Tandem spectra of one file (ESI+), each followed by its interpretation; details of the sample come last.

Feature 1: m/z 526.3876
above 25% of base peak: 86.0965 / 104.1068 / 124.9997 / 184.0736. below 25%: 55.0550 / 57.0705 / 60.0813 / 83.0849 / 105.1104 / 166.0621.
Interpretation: Ion formula C26H57NO7P+; adduct and structure open. Class: Glycerophospholipids. Retention time: 186 s.
Fragment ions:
  166.0621 C5H13NO3P+
  124.9997 C2H6O4P+
  104.1068 C5H14NO+
  86.0965 C5H12N+
  83.0849 C6H11+
  60.0813 C3H10N+
  57.0705 C4H9+
  55.0550 C4H7+

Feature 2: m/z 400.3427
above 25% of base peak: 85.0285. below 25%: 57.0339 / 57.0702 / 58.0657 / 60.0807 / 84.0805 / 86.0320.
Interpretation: Ion formula C23H46NO4+; adduct and structure open. Class: Fatty Acyls. Retention time: 168 s.
Fragment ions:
  85.0285 C4H5O2+
  84.0805 C5H10N+
  60.0807 C3H10N+
  57.0702 C4H9+
  57.0339 C3H5O+

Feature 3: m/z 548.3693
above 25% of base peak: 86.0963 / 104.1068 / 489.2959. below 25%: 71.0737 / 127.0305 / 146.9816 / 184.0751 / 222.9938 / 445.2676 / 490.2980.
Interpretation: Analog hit: LPC O-18:0 | [M+Na]+ | delta +15.9949 | +O. So [M+Na]+ of C26H56NO7P. Treat the relationship as a lead only. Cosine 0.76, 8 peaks. Retention time: 181 s.
Fragment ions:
  489.2959 C23H47NaO7P+ loss of C3H9N
  146.9816 C2H5NaO4P+
  104.1068 C5H14NO+
  86.0963 C5H12N+

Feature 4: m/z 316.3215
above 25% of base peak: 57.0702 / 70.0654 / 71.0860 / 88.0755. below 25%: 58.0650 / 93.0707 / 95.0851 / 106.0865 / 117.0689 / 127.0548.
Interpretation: Ion formula C19H42NO2+; adduct and structure open. Retention time: 65 s.
Fragment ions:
  95.0851 C7H11+
  71.0860 C5H11+
  57.0702 C4H9+

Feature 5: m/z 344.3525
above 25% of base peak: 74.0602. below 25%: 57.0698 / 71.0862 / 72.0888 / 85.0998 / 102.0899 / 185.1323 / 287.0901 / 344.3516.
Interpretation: Ion C21H46NO2+, likely [M+H]+ of C21H45NO2; structure open. Retention time: 265 s.
Fragment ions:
  344.3516 precursor
  74.0602 C3H8NO+
  71.0862 C5H11+
  57.0698 C4H9+
Structure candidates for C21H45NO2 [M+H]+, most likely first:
  10% 1-amino-3-octadecoxypropan-2-ol, CCCCCCCCCCCCCCCCCCOCC(O)CN
  4% 2-amino-3-octadecoxypropan-1-ol, CCCCCCCCCCCCCCCCCCOCC(N)CO
  86% other

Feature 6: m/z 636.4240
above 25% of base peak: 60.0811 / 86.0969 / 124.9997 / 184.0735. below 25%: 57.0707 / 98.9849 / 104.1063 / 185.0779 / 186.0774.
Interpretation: Ion formula C32H63NO9P+; adduct and structure open. Retention time: 269 s.
Fragment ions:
  124.9997 C2H6O4P+
  104.1063 C5H14NO+
  98.9849 H4O4P+
  86.0969 C5H12N+
  60.0811 C3H10N+

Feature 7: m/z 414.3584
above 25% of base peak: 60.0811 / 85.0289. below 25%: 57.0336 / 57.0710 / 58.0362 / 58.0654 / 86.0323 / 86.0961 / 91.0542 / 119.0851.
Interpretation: Ion formula C24H48NO4+; adduct and structure open. Retention time: 215 s.
Fragment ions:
  119.0851 C9H11+
  91.0542 C7H7+
  86.0961 C5H12N+
  85.0289 C4H5O2+
  60.0811 C3H10N+
  58.0654 C3H8N+
  57.0336 C3H5O+

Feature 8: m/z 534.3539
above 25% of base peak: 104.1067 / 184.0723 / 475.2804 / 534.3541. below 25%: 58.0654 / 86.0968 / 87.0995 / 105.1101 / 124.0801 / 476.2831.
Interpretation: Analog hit: LPC O-18:0 | [M+Na]+ | delta +1.9793 | +O -CH2. Ion C25H54NNaO7P+, neutral C25H54NO7P. The formula is firmer than the structure. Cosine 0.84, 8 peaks. Retention time: 132 s.
Fragment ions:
  534.3541 precursor
  475.2804 C22H45NaO7P+ loss of C3H9N
  104.1067 C5H14NO+
  86.0968 C5H12N+

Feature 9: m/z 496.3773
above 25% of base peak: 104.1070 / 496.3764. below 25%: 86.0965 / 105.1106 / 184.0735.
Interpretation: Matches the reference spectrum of LPC O-17:0: C25H54NO6P, ion [M+H]+. (ether lysophosphatidylcholine). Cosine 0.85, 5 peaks. Retention time: 224 s.
Fragment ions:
  496.3764 precursor
  104.1070 C5H14NO+
  86.0965 C5H12N+

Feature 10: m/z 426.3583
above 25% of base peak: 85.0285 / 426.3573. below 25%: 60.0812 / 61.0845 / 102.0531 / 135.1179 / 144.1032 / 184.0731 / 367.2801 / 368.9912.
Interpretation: Ion formula C25H48NO4+; adduct and structure open. Retention time: 197 s.
Fragment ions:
  426.3573 precursor
  85.0285 C4H5O2+
  60.0812 C3H10N+

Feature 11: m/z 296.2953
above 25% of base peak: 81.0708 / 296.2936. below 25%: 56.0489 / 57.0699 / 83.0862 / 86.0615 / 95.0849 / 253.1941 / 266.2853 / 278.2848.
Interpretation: Ion formula C19H38NO+; adduct and structure open. Retention time: 80 s.
Fragment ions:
  296.2936 precursor
  278.2848 C19H36N+ loss of H2O
  95.0849 C7H11+
  83.0862 C6H11+
  81.0708 C6H9+
  57.0699 C4H9+
  56.0489 C3H6N+

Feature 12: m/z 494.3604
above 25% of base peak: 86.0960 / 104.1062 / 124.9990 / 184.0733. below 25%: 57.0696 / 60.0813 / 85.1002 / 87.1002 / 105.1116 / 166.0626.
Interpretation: [M+H]+ of LPC O-17:1, C25H52NO6P. Retention time: 190 s.
Fragment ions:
  166.0626 C5H13NO3P+
  124.9990 C2H6O4P+
  104.1062 C5H14NO+
  86.0960 C5H12N+
  85.1002 C6H13+
  60.0813 C3H10N+
  57.0696 C4H9+

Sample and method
Source: Tunicata
Acquired on: 6545 Q-TOF LC/MS
Preparation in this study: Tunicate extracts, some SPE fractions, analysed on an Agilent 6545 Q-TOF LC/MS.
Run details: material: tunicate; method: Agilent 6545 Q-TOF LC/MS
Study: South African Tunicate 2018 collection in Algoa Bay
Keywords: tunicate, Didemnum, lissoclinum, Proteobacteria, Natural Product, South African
